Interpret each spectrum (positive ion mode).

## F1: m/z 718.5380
[101.972:8]
[123.111:11]
[125.002:8]
[184.073:100] = C5H15NO4P+
[185.069:7]
[215.064:7]
[265.252:9] = C18H33O+
[278.144:7]
[295.189:7] = C17H27O4+
[345.235:7]
[379.273:10]
[577.520:58] = C37H69O4+
[578.520:24]
[580.540:7]
Result: The ion is C39H77NO8P+. Class: Glycerophospholipids. RT = 8.6 min

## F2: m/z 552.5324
[123.122:18]
[182.196:13]
[210.085:14]
[225.042:15]
[252.267:13] = C17H34N+
[264.268:100] = C18H34N+
[265.273:35]
[278.283:26] = C19H36N+
[281.133:14]
[282.280:20] = C18H36NO+
[411.390:20]
[412.378:21] = C25H50NO3+
[550.628:28]
[550.678:13]
Result: Lipid: Cer 18:1;O2/17:0 (C35H69NO3, [M+H]+). Double-bond positions are not determined. RT = 9.2 min

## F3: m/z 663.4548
[233.174:4]
[383.141:6] = C22H24O4P+
[439.204:26] = C26H32O4P+
[440.205:11]
[495.266:100] = C30H40O4P+
[496.270:37]
[497.271:11]
[551.329:82] = C34H48O4P+
[552.330:33]
[553.336:10]
[607.394:48] = C38H56O4P+ loss of C4H8
[608.395:23]
[609.402:7]
[663.454:23] = C42H64O4P+ (precursor)
Result: Tris(2,4-di-tert-butylphenyl)phosphate, C42H63O4P, [M+H]+, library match (level 2). SMILES CC(C)(C)c1ccc(OP(=O)(Oc2ccc(C(C)(C)C)cc2C(C)(C)C)Oc2ccc(C(C)(C)C)cc2C(C)(C)C)c(C(C)(C)C)c1. Compound class: Organic phosphoric acids and derivatives. RT = 12.8 min

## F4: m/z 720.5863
[121.103:11]
[184.074:100]
[185.071:11]
[239.238:13] = C16H31O+
[247.235:22]
[274.193:10]
[291.214:10]
[307.010:10]
[388.715:10]
[577.516:70]
[578.520:26]
[579.524:28]
[605.553:20] = C39H73O4+
[702.522:12]
Result: Lipid: PC O-32:0 (C40H82NO7P, [M+H]+). RT = 8.1 min

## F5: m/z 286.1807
[130.066:12] = C9H8N+
[142.845:10]
[146.061:37] = C9H8NO+
[147.071:15]
[158.188:9]
[174.055:19] = C10H8NO2+
[175.063:100]
[176.065:23]
[186.055:84] = C11H8NO2+
[187.064:15]
[188.071:33] = C11H10NO2+ loss of C7H14
[200.069:19] = C12H10NO2+ loss of C6H14
[202.082:21]
[286.183:43] = C18H24NO2+ (precursor)
Result: Likely formula C18H23NO2 ([M+H]+, ion C18H24NO2+). Class: Quinolines and derivatives. RT = 11.4 min.
Possible structures for C18H23NO2 [M+H]+ (probability): 1-hydroxy-2-(non-1-en-1-yl)quinolin-4-one, CCCCCCCC=Cc1cc(=O)c2ccccc2n1O: 0.30; CCCCCCCC=Cc1[nH]c2ccccc2c(=O)c1O (in silico): 0.12; not listed: 0.58

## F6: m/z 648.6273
[133.089:13]
[138.093:13]
[213.156:13]
[252.265:42]
[261.188:15]
[262.254:41] = C18H32N+
[263.260:18]
[263.742:13]
[264.268:100] = C18H34N+
[282.277:35] = C18H36NO+
[284.814:25]
[563.463:13]
[595.817:14]
[646.638:20]
Result: Lipid: Cer 42:2;O2 (C42H81NO3, [M+H]+). RT = 10.6 min

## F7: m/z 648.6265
[156.989:15]
[157.096:11]
[200.165:14] = C11H22NO2+
[252.263:11]
[260.196:12]
[262.253:17] = C18H32N+
[263.130:21]
[264.267:100] = C18H34N+
[265.269:24]
[282.278:36] = C18H36NO+
[299.147:12]
[300.290:11] = C18H38NO2+
[362.166:12]
[646.627:15]
Result: Head-group and chain ions give ceramide: Cer 18:1;O2/24:1, C42H81NO3, [M+H]+. RT = 9.8 min

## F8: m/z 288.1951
[130.063:7]
[146.060:20] = C9H8NO+
[147.068:35]
[174.054:11] = C10H8NO2+
[175.063:100]
[176.068:10]
[186.055:75]
[187.054:11]
[188.071:19] = C11H10NO2+
[189.076:7]
[202.083:7]
[229.104:7]
[286.181:7]
[288.195:61] = C18H26NO2+ (precursor)
Result: The ion is C18H26NO2+. Class: Quinolines and derivatives. RT = 10.4 min

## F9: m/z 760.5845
[87.046:5]
[93.070:5] = C7H9+
[152.153:6]
[175.129:6]
[184.074:100] = C5H15NO4P+
[185.075:10]
[237.214:6]
[274.180:5] = C17H24NO2+
[478.340:7]
[487.315:6]
[601.506:5]
[606.518:6] = C34H73NO5P+
[757.011:7]
[757.536:6]
Result: Fragments are those of a phosphatidylcholine. Mass fits PC 34:1, C42H82NO8P, as [M+H]+. RT = 10.8 min

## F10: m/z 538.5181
[190.958:8]
[198.993:7]
[252.268:16] = C17H34N+
[253.270:11]
[256.269:13]
[264.268:100] = C18H34N+
[264.321:10]
[265.270:34]
[282.280:28] = C18H36NO+
[283.285:14]
[295.917:6]
[299.306:6]
[311.289:6]
[318.803:6]
Result: Cer 18:1;O2/16:0, C34H67NO3, [M+H]+; ceramide by its class-specific fragments. RT = 12.5 min

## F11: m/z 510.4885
[95.085:22] = C7H11+
[115.083:11]
[234.196:11]
[236.236:25] = C16H30N+
[250.257:12]
[252.261:19]
[256.265:17] = C16H34NO+
[264.268:100] = C18H34N+
[265.269:24]
[282.281:10] = C18H36NO+
[292.304:11]
[313.174:10]
[453.787:10]
[465.468:10] = C31H61O2+ loss of CH3NO
Result: Level 3: Cer 18:1;O2/14:0 | C32H63NO3 | [M+H]+. RT = 11.3 min

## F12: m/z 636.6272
[128.155:9]
[252.266:13]
[264.269:100] = C18H34N+
[264.312:16]
[265.268:16]
[266.280:9]
[271.196:14]
[282.281:31] = C18H36NO+
[310.304:15]
[353.229:8]
[372.367:10]
[435.420:8] = C29H55O2+
[618.611:10]
[633.538:10]
Result: Fragments are those of a ceramide. Mass fits Cer 18:1;O2/23:0, C41H81NO3, as [M+H]+. RT = 10.5 min

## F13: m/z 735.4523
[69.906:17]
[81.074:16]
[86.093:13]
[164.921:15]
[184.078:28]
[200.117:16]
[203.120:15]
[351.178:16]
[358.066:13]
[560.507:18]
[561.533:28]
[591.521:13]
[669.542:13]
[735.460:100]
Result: No annotation. RT = 12.6 min

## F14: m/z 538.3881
[85.103:20]
[97.103:16]
[99.116:15] = C7H15+
[116.967:20]
[166.974:16] = C3H4O6P+
[256.264:28] = C16H34NO+
[282.281:25] = C18H36NO+
[283.283:21]
[284.291:31]
[357.239:15] = C16H38O6P+
[397.369:100] = C25H49O3+
[398.373:60]
[425.395:15]
[522.521:36]
Result: [M+H]+ of LPE 22:0, C27H56NO7P (rule-based lipid annotation). RT = 8.7 min

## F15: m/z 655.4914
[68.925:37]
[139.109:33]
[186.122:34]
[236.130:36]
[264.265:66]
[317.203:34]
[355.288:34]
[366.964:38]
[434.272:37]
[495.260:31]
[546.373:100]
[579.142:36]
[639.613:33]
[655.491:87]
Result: No confident match or formula. RT = 11.4 min

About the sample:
Species named by the depositors: Homo sapiens
Instrument: maXis
Study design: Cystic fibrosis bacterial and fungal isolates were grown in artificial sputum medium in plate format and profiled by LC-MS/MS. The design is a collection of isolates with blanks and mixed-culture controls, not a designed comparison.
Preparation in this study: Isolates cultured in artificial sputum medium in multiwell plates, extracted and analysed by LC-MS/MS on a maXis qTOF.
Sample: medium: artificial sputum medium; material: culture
Project: CF Strains ASM Media
Keywords: Cystic Fibrosis, isolates, pathogen
